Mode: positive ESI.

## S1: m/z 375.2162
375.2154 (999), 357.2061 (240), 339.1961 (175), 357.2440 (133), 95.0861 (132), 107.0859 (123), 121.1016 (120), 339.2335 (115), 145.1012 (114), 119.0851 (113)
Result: Composition C22H31O5+; not identified further. Confidence 0.99. Retention 9.4 min.
Assigned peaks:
  m/z 95.0861 C7H11+
  m/z 107.0859 C8H11+
  m/z 119.0851 C9H11+
  m/z 121.1016 C9H13+
  m/z 339.1961 C22H27O3+ (loss of 2 H2O)
  m/z 357.2061 C22H29O4+ (loss of H2O)
  m/z 375.2154 precursor

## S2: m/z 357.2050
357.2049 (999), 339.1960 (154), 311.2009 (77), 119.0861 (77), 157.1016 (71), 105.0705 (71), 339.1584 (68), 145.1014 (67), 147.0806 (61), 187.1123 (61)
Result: Unknown. Retention 8.8 min.

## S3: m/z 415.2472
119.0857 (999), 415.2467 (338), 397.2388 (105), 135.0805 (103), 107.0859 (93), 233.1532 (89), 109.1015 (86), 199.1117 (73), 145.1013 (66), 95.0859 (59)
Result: Composition C25H35O5+; not identified further. Confidence 1.00. Retention 9.5 min.
Assigned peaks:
  m/z 95.0859 C7H11+
  m/z 107.0859 C8H11+
  m/z 109.1015 C8H13+
  m/z 119.0857 C9H11+
  m/z 199.1117 C14H15O+
  m/z 397.2388 C25H33O4+ (loss of H2O)
  m/z 415.2467 precursor

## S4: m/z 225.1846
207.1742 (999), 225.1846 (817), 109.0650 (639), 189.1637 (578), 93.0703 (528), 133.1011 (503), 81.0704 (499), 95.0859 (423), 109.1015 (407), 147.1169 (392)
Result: Composition C14H25O2+; not identified further. Confidence 1.00. Retention 7.9 min.
Assigned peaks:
  m/z 81.0704 C6H9+
  m/z 93.0703 C7H9+
  m/z 95.0859 C7H11+
  m/z 109.0650 C7H9O+
  m/z 109.1015 C8H13+
  m/z 147.1169 C11H15+ (loss of C3H10O2)
  m/z 189.1637 C14H21+ (loss of 2 H2O)
  m/z 207.1742 C14H23O+ (loss of H2O)
  m/z 225.1846 precursor

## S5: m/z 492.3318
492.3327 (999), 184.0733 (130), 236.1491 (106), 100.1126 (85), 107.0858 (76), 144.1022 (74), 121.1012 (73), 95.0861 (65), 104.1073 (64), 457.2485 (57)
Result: [M+H]+ of LDGTS 18:5, C28H45NO6 (rule-based lipid annotation). Retention 9.5 min.
Assigned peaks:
  m/z 95.0861 C7H11+
  m/z 100.1126 C6H14N+
  m/z 107.0858 C8H11+
  m/z 121.1012 C9H13+
  m/z 144.1022 C7H14NO2+
  m/z 236.1491 C10H22NO5+
  m/z 492.3327 precursor

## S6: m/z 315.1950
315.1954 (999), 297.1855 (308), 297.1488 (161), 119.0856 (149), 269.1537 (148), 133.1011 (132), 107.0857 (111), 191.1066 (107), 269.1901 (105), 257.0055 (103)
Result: Composition C20H27O3+; not identified further. Confidence 1.00. Retention 8.7 min.
Assigned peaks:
  m/z 107.0857 C8H11+
  m/z 119.0856 C9H11+
  m/z 191.1066 C12H15O2+
  m/z 269.1537 C18H21O2+ (loss of C2H6O)
  m/z 269.1901 C19H25O+ (loss of CH2O2)
  m/z 297.1855 C20H25O2+ (loss of H2O)
  m/z 315.1954 precursor

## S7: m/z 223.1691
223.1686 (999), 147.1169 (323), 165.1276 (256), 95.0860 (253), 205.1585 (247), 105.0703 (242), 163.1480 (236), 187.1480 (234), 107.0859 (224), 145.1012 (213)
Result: Composition C14H23O2+; not identified further. Confidence 1.00. Retention 8.4 min.
Assigned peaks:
  m/z 95.0860 C7H11+
  m/z 105.0703 C8H9+
  m/z 107.0859 C8H11+
  m/z 147.1169 C11H15+ (loss of C3H8O2)
  m/z 163.1480 C12H19+ (loss of C2H4O2)
  m/z 165.1276 C11H17O+ (loss of C3H6O)
  m/z 187.1480 C14H19+ (loss of 2 H2O)
  m/z 205.1585 C14H21O+ (loss of H2O)
  m/z 223.1686 precursor

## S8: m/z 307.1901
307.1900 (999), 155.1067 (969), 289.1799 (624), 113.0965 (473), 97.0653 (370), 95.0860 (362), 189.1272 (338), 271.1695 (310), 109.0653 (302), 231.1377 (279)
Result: Level 3: related to the [M+H-H2O]+ ion of artemisinin, CC1CCC2C(C)C(=O)OC3OC4(C)CCC1C32OO4, with +C3H6 (+42.0470 Da). That gives C18H27O4+. The scaffold is a hypothesis. Retention 8.0 min.
Assigned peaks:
  m/z 95.0860 C7H11+
  m/z 97.0653 C6H9O+
  m/z 109.0653 C7H9O+
  m/z 113.0965 C7H13O+
  m/z 189.1272 C13H17O+
  m/z 231.1377 C15H19O2+ (loss of C3H8O2)
  m/z 271.1695 C18H23O2+ (loss of 2 H2O)
  m/z 289.1799 C18H25O3+ (loss of H2O)
  m/z 307.1900 precursor

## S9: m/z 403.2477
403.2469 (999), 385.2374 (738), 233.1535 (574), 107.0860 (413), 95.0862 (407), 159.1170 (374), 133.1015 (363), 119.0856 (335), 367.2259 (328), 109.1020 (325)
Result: Composition C24H35O5+; not identified further. Confidence 0.99. Retention 9.4 min.
Assigned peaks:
  m/z 95.0862 C7H11+
  m/z 107.0860 C8H11+
  m/z 109.1020 C8H13+
  m/z 119.0856 C9H11+
  m/z 159.1170 C12H15+
  m/z 233.1535 C15H21O2+
  m/z 385.2374 C24H33O4+ (loss of H2O)
  m/z 403.2469 precursor

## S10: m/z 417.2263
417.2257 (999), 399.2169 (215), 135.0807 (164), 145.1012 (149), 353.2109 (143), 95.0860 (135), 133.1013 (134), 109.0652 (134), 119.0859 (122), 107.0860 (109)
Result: No annotation. Retention 7.9 min.

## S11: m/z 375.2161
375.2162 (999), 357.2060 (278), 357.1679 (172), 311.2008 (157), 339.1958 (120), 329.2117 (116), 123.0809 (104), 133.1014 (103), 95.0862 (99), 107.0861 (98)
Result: Composition C22H31O5+; not identified further. Confidence 1.00. Retention 7.8 min.
Assigned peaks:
  m/z 95.0862 C7H11+
  m/z 107.0861 C8H11+
  m/z 123.0809 C8H11O+
  m/z 311.2008 C21H27O2+ (loss of CH2O2 + H2O)
  m/z 329.2117 C21H29O3+ (loss of CH2O2)
  m/z 339.1958 C22H27O3+ (loss of 2 H2O)
  m/z 357.2060 C22H29O4+ (loss of H2O)
  m/z 375.2162 precursor

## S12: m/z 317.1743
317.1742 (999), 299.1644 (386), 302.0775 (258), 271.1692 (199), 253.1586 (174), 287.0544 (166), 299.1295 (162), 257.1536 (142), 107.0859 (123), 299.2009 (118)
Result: Composition C19H25O4+; not identified further. Confidence 0.99. Retention 7.5 min.
Assigned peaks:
  m/z 107.0859 C8H11+
  m/z 253.1586 C18H21O+ (loss of CH2O2 + H2O)
  m/z 257.1536 C17H21O2+ (loss of C2H4O2)
  m/z 271.1692 C18H23O2+ (loss of CH2O2)
  m/z 299.1644 C19H23O3+ (loss of H2O)
  m/z 317.1742 precursor

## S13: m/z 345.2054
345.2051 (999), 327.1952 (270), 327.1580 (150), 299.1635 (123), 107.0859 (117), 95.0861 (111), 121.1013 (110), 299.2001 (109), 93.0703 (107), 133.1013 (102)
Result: Composition C21H29O4+; not identified further. Confidence 1.00. Retention 8.9 min.
Assigned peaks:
  m/z 93.0703 C7H9+
  m/z 95.0861 C7H11+
  m/z 107.0859 C8H11+
  m/z 121.1013 C9H13+
  m/z 327.1952 C21H27O3+ (loss of H2O)
  m/z 345.2051 precursor

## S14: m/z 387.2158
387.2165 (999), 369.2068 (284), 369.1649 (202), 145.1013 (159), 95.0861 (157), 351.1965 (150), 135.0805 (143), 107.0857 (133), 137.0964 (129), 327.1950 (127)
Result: Composition C23H31O5+; not identified further. Confidence 0.99. Retention 7.9 min.
Assigned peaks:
  m/z 95.0861 C7H11+
  m/z 107.0857 C8H11+
  m/z 137.0964 C9H13O+
  m/z 351.1965 C23H27O3+ (loss of 2 H2O)
  m/z 369.2068 C23H29O4+ (loss of H2O)
  m/z 387.2165 precursor

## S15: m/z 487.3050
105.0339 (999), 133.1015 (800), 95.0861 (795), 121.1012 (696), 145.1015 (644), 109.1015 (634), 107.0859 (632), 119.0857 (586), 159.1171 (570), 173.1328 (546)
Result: Level 3: related to the [M+H]+ ion of Alisol C monoacetate, CC(=O)OC(CC(C)C1=C2CC(O)C3C4(C)CCC(=O)C(C)(C)C4CCC3(C)C2(C)CC1=O)C1OC1(C)C, with -C3H6 (-42.0470 Da). Ion C29H43O6+, neutral C29H42O6. The link is tentative. Retention 9.6 min.
Assigned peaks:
  m/z 95.0861 C7H11+
  m/z 105.0339 C7H5O+
  m/z 107.0859 C8H11+
  m/z 109.1015 C8H13+
  m/z 119.0857 C9H11+
  m/z 121.1012 C9H13+
  m/z 159.1171 C12H15+
  m/z 173.1328 C13H17+

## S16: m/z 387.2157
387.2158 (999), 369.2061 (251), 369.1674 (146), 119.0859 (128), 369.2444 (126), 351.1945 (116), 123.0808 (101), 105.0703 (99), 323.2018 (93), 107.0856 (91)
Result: Composition C23H31O5+; not identified further. Confidence 0.99. Retention 8.4 min.
Chance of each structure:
  CC1(C)C(=O)C(O)CC2C1=CC(O)C1C2(C)C(=O)CC2(C)C(C=O)C(O)CC12C as [M+H-H2O]+ 11%
  CC1(C)C(=O)C(O)CC2C1=CCC1C2(C)C(=O)CC2(C)C(C=O)C(=O)CC12C as [M+H]+ (in silico) 4%
  something else 85%
Assigned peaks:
  m/z 105.0703 C8H9+
  m/z 107.0856 C8H11+
  m/z 119.0859 C9H11+
  m/z 123.0808 C8H11O+
  m/z 323.2018 C22H27O2+ (loss of CH2O2 + H2O)
  m/z 369.2061 C23H29O4+ (loss of H2O)
  m/z 387.2158 precursor

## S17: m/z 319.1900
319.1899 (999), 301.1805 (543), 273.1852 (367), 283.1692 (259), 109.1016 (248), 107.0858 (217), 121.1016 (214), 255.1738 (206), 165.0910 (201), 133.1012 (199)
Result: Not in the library, but it fragments like 3,8,12,16-tetramethyl-7,18-dioxatricyclo[13.3.0.06,8]octadeca-2,11,15-trien-17-one (CC1=CCCC2(C)OC2CCC(C)=CC2OC(=O)C(C)=C2CC1) offset by +1.9793 = +O -CH2. Ion C19H27O4+, neutral C19H26O4. The link is tentative. Retention 8.6 min.
Assigned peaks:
  m/z 107.0858 C8H11+
  m/z 109.1016 C8H13+
  m/z 121.1016 C9H13+
  m/z 165.0910 C10H13O2+
  m/z 273.1852 C18H25O2+ (loss of CH2O2)
  m/z 283.1692 C19H23O2+ (loss of 2 H2O)
  m/z 301.1805 C19H25O3+ (loss of H2O)
  m/z 319.1899 precursor

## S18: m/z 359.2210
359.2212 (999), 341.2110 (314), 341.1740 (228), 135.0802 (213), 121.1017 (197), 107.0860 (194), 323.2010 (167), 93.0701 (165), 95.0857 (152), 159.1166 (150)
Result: Composition C22H31O4+; not identified further. Confidence 1.00. Retention 8.5 min.
Assigned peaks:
  m/z 93.0701 C7H9+
  m/z 95.0857 C7H11+
  m/z 107.0860 C8H11+
  m/z 121.1017 C9H13+
  m/z 159.1166 C12H15+
  m/z 323.2010 C22H27O2+ (loss of 2 H2O)
  m/z 341.2110 C22H29O3+ (loss of H2O)
  m/z 359.2212 precursor

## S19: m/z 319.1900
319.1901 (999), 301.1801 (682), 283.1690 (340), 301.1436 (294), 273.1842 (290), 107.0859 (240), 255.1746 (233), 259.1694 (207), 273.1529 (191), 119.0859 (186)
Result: Composition C19H27O4+; not identified further. Confidence 1.00. Retention 7.8 min.
Assigned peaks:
  m/z 107.0859 C8H11+
  m/z 119.0859 C9H11+
  m/z 255.1746 C18H23O+ (loss of CH2O2 + H2O)
  m/z 259.1694 C17H23O2+ (loss of C2H4O2)
  m/z 283.1690 C19H23O2+ (loss of 2 H2O)
  m/z 301.1801 C19H25O3+ (loss of H2O)
  m/z 319.1901 precursor

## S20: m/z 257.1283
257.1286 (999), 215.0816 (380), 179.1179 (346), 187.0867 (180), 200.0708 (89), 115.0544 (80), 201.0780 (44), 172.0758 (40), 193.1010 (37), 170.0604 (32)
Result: Composition C15H17N2O2+; not identified further. Confidence 0.99. Retention 8.8 min.
Assigned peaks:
  m/z 115.0544 C9H7+
  m/z 170.0604 C11H8NO+ (loss of C4H9NO)
  m/z 172.0758 C11H10NO+ (loss of C4H7NO)
  m/z 187.0867 C11H11N2O+ (loss of C4H6O)
  m/z 200.0708 C12H10NO2+ (loss of C3H7N)
  m/z 201.0780 C12H11NO2+•
  m/z 215.0816 C12H11N2O2+ (loss of C3H6)
  m/z 257.1286 precursor

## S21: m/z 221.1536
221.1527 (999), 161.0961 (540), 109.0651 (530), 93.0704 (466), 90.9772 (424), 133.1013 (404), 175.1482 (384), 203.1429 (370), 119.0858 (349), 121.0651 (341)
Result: Not annotated. Retention 7.6 min.

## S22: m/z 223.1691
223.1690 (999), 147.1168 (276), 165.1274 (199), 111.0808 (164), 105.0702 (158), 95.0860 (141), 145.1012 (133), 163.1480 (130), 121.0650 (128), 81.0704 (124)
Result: C14H23O2+; most likely C14H22O2 as [M+H]+. No structure assigned. Confidence 0.93. Retention 8.0 min.
Assigned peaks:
  m/z 81.0704 C6H9+
  m/z 95.0860 C7H11+
  m/z 105.0702 C8H9+
  m/z 111.0808 C7H11O+
  m/z 121.0650 C8H9O+
  m/z 147.1168 C11H15+ (loss of C3H8O2)
  m/z 163.1480 C12H19+ (loss of C2H4O2)
  m/z 165.1274 C11H17O+ (loss of C3H6O)
  m/z 223.1690 precursor

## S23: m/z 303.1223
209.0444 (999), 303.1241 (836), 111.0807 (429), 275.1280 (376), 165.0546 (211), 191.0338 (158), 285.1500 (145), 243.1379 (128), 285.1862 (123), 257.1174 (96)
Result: Composition C17H19O5+; not identified further. Confidence 0.99. Retention 8.4 min.
Assigned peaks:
  m/z 111.0807 C7H11O+
  m/z 165.0546 C9H9O3+
  m/z 191.0338 C10H7O4+
  m/z 209.0444 C10H9O5+ (loss of C7H10)
  m/z 257.1174 C16H17O3+ (loss of CH2O2)
  m/z 275.1280 C16H19O4+ (loss of CO)
  m/z 303.1241 precursor

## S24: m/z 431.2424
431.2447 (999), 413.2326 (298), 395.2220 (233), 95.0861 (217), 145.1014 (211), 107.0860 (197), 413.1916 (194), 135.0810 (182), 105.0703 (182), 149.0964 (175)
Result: C25H35O6+; most likely C25H34O6 as [M+H]+. No structure assigned. Confidence 0.72. Retention 7.6 min.
Assigned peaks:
  m/z 95.0861 C7H11+
  m/z 105.0703 C8H9+
  m/z 107.0860 C8H11+
  m/z 149.0964 C10H13O+
  m/z 395.2220 C25H31O4+ (loss of 2 H2O)
  m/z 413.2326 C25H33O5+ (loss of H2O)
  m/z 431.2447 precursor

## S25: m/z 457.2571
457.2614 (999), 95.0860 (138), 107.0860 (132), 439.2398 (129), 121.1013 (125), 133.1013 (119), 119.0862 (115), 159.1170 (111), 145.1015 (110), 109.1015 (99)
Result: Composition C27H37O6+; not identified further. Confidence 0.99. Retention 9.4 min.
Assigned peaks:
  m/z 95.0860 C7H11+
  m/z 107.0860 C8H11+
  m/z 109.1015 C8H13+
  m/z 119.0862 C9H11+
  m/z 121.1013 C9H13+
  m/z 159.1170 C12H15+
  m/z 457.2614 precursor

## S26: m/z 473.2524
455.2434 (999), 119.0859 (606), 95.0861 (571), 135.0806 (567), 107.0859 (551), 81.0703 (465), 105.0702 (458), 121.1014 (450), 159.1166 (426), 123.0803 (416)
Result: No annotation. Retention 7.8 min.

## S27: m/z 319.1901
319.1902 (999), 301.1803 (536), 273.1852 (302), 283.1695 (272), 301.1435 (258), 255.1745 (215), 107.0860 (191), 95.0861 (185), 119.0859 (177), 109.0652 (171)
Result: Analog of parthenolide (C=C1C(=O)OC2C1CCC(C)=CCCC1(C)OC21); mass difference +70.0419, +C4H6O. So [M+H]+ of C19H26O4. The link is tentative. Retention 8.1 min.
Assigned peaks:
  m/z 95.0861 C7H11+
  m/z 107.0860 C8H11+
  m/z 109.0652 C7H9O+
  m/z 119.0859 C9H11+
  m/z 255.1745 C18H23O+ (loss of CH2O2 + H2O)
  m/z 273.1852 C18H25O2+ (loss of CH2O2)
  m/z 283.1695 C19H23O2+ (loss of 2 H2O)
  m/z 301.1803 C19H25O3+ (loss of H2O)
  m/z 319.1902 precursor

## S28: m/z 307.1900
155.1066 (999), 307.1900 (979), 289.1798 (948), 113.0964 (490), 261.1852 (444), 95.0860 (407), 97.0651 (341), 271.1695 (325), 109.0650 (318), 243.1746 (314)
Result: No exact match. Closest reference: Dihydroartemisinin, CC1CCC2C(C)C(O)OC3OC4(C)CCC1C32OO4 ([M+H-2H2O]+ 249.1485), shifted by +58.0419 (+C3H6O). That gives C18H27O4+. The link is tentative. Retention 9.1 min.
Assigned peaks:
  m/z 95.0860 C7H11+
  m/z 97.0651 C6H9O+
  m/z 109.0650 C7H9O+
  m/z 113.0964 C7H13O+
  m/z 155.1066 C9H15O2+
  m/z 243.1746 C17H23O+ (loss of CH2O2 + H2O)
  m/z 261.1852 C17H25O2+ (loss of CH2O2)
  m/z 271.1695 C18H23O2+ (loss of 2 H2O)
  m/z 289.1798 C18H25O3+ (loss of H2O)
  m/z 307.1900 precursor

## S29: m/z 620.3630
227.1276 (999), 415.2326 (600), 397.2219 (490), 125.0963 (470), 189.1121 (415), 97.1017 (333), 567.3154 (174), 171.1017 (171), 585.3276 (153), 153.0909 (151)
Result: Best ion formula, uncertain: C30H54NO12+. Retention 9.6 min.
Assigned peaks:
  m/z 97.1017 C7H13+
  m/z 125.0963 C8H13O+
  m/z 153.0909 C9H13O2+
  m/z 171.1017 C9H15O3+
  m/z 189.1121 C9H17O4+
  m/z 227.1276 C12H19O4+
  m/z 397.2219 C21H33O7+
  m/z 415.2326 C21H35O8+
  m/z 585.3276 C30H49O11+ (loss of H2O + NH3)

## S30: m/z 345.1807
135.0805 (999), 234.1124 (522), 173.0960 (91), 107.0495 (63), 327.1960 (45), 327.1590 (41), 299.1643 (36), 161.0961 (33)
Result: Composition C19H25N2O4+; not identified further. Confidence 0.97. Retention 8.1 min.
Assigned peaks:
  m/z 107.0495 C7H7O+
  m/z 173.0960 C12H13O+
  m/z 234.1124 C13H16NO3+

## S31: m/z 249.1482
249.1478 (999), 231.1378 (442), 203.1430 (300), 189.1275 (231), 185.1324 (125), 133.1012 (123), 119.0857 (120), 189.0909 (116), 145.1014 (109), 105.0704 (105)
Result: Composition C15H21O3+; not identified further. Class: Prenol lipids. Confidence 1.00. Retention 7.9 min.
Assigned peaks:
  m/z 105.0704 C8H9+
  m/z 119.0857 C9H11+
  m/z 185.1324 C14H17+ (loss of CH2O2 + H2O)
  m/z 189.0909 C12H13O2+ (loss of C3H8O)
  m/z 189.1275 C13H17O+ (loss of C2H4O2)
  m/z 203.1430 C14H19O+ (loss of CH2O2)
  m/z 231.1378 C15H19O2+ (loss of H2O)
  m/z 249.1478 precursor

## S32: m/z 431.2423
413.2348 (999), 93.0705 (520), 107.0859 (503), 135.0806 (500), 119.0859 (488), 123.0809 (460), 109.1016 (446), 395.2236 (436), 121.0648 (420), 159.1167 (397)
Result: C25H35O6+; most likely C25H34O6 as [M+H]+. No structure assigned. Confidence 0.72. Retention 8.2 min.
Assigned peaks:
  m/z 93.0705 C7H9+
  m/z 107.0859 C8H11+
  m/z 109.1016 C8H13+
  m/z 119.0859 C9H11+
  m/z 121.0648 C8H9O+
  m/z 123.0809 C8H11O+
  m/z 159.1167 C12H15+
  m/z 395.2236 C25H31O4+ (loss of 2 H2O)
  m/z 413.2348 C25H33O5+ (loss of H2O)

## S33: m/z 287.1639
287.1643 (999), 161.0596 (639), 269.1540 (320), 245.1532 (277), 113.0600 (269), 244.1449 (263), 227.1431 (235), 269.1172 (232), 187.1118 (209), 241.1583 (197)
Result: Composition C18H23O3+; not identified further. Confidence 1.00. Retention 8.4 min.
Assigned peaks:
  m/z 113.0600 C6H9O2+
  m/z 161.0596 C10H9O2+
  m/z 187.1118 C13H15O+
  m/z 227.1431 C16H19O+ (loss of C2H4O2)
  m/z 269.1540 C18H21O2+ (loss of H2O)
  m/z 287.1643 precursor

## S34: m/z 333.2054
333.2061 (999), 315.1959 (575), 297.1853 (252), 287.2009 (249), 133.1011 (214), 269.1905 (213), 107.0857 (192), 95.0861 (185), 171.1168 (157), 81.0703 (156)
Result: C20H29O4+; most likely C20H28O4 as [M+H]+. No structure assigned. Confidence 0.72. Retention 9.3 min.
Assigned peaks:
  m/z 81.0703 C6H9+
  m/z 95.0861 C7H11+
  m/z 107.0857 C8H11+
  m/z 171.1168 C13H15+
  m/z 269.1905 C19H25O+ (loss of CH2O2 + H2O)
  m/z 287.2009 C19H27O2+ (loss of CH2O2)
  m/z 297.1853 C20H25O2+ (loss of 2 H2O)
  m/z 315.1959 C20H27O3+ (loss of H2O)
  m/z 333.2061 precursor

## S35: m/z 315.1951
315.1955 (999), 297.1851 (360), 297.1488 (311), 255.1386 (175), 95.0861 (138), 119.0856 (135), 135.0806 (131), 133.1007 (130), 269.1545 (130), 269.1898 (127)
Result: Composition C20H27O3+; not identified further. Confidence 1.00. Retention 9.1 min.
Assigned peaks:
  m/z 95.0861 C7H11+
  m/z 119.0856 C9H11+
  m/z 255.1386 C17H19O2+ (loss of C3H8O)
  m/z 269.1545 C18H21O2+ (loss of C2H6O)
  m/z 269.1898 C19H25O+ (loss of CH2O2)
  m/z 297.1851 C20H25O2+ (loss of H2O)
  m/z 315.1955 precursor

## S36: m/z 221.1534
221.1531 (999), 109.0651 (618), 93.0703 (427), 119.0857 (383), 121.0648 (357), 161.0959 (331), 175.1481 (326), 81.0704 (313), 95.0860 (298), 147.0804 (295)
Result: Composition C14H21O2+; not identified further. Confidence 1.00. Retention 7.7 min.
Assigned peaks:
  m/z 81.0704 C6H9+
  m/z 93.0703 C7H9+
  m/z 95.0860 C7H11+
  m/z 109.0651 C7H9O+
  m/z 119.0857 C9H11+
  m/z 121.0648 C8H9O+
  m/z 147.0804 C10H11O+ (loss of C4H10O)
  m/z 161.0959 C11H13O+ (loss of C3H8O)
  m/z 175.1481 C13H19+ (loss of CH2O2)
  m/z 221.1531 precursor

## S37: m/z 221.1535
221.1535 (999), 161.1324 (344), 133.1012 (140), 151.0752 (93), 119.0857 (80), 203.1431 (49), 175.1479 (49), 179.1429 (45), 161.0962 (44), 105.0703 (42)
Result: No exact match. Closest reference: Walleminone, C=C1CC(O)C(O)C(C)C(=O)CC2C1CC2(C)C ([M+H-H2O]+ 235.1693), shifted by -14.0157 (-CH2). That gives C14H21O2+. The formula is firmer than the structure. Retention 9.5 min.
Assigned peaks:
  m/z 105.0703 C8H9+
  m/z 119.0857 C9H11+
  m/z 151.0752 C9H11O2+ (loss of C5H10)
  m/z 161.0962 C11H13O+ (loss of C3H8O)
  m/z 161.1324 C12H17+ (loss of C2H4O2)
  m/z 175.1479 C13H19+ (loss of CH2O2)
  m/z 203.1431 C14H19O+ (loss of H2O)
  m/z 221.1535 precursor

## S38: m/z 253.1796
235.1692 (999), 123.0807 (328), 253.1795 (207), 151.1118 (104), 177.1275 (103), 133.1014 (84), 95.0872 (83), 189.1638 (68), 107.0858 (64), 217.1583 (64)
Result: C15H25O3+; most likely C15H24O3 as [M+H]+. No structure assigned. Confidence 0.95. Retention 8.4 min.
Chance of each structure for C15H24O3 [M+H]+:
  9-(3,5-dimethylfuran-2-yl)-nonanoic acid, Cc1cc(C)c(CCCCCCCCC(=O)O)o1 8%
  3-Methyl-5-propyl-2-furanheptanoic acid, CCCc1cc(C)c(CCCCCCC(=O)O)o1 4%
  something else 88%
Assigned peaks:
  m/z 107.0858 C8H11+
  m/z 123.0807 C8H11O+
  m/z 151.1118 C10H15O+
  m/z 177.1275 C12H17O+ (loss of C3H8O2)
  m/z 189.1638 C14H21+ (loss of CH2O2 + H2O)
  m/z 217.1583 C15H21O+ (loss of 2 H2O)
  m/z 235.1692 C15H23O2+ (loss of H2O)
  m/z 253.1795 precursor

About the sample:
Source given for the study: environmental samples
Instrument: Q Exactive
Preparation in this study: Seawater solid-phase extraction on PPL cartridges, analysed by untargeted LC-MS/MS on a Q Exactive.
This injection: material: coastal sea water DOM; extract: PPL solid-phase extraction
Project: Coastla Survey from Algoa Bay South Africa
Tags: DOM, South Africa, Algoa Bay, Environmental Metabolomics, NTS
